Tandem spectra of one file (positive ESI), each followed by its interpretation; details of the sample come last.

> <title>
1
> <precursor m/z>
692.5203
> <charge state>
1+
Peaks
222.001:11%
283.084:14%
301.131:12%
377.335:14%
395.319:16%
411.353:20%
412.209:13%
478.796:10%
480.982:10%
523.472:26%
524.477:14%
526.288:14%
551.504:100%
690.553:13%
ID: Lipid: PE 32:0 (C37H74NO8P, [M+H]+). RT 7.2 min.
Assigned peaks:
  412.209 C17H35NO8P+
  523.472 C33H63O4+ (loss of C4H12NO4P)
  551.504 C35H67O4+ (loss of C2H8NO4P)

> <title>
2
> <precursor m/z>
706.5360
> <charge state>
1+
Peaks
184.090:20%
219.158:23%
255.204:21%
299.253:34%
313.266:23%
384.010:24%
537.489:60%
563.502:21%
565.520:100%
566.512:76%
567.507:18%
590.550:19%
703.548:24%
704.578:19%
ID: PE 33:0, C38H76NO8P, [M+H]+; phosphatidylethanolamine by its class-specific fragments. RT 8.6 min.
Assigned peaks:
  219.158 C11H23O4+
  563.502 C36H67O4+ (loss of C2H10NO4P)
  565.520 C36H69O4+ (loss of C2H8NO4P)
  566.512 C35H68NO4+ (loss of C3H9O4P)

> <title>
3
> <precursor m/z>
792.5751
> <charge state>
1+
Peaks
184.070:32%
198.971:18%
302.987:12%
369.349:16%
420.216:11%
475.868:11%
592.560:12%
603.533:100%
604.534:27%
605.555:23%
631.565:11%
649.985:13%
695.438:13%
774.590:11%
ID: Lipid: PG 36:2 (C42H79O10P, [M+NH4]+). RT 8.7 min.
Assigned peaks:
  603.533 C39H71O4+ (loss of C3H12NO6P)
  631.565 C41H75O4+ (loss of CH8NO6P)

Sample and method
Acquired on: maXis
Study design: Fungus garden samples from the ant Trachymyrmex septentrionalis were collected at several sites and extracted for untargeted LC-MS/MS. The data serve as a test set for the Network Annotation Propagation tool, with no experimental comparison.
Run details: run type: blank; method: C18 reversed phase, ESI, maXis Q-TOF
Data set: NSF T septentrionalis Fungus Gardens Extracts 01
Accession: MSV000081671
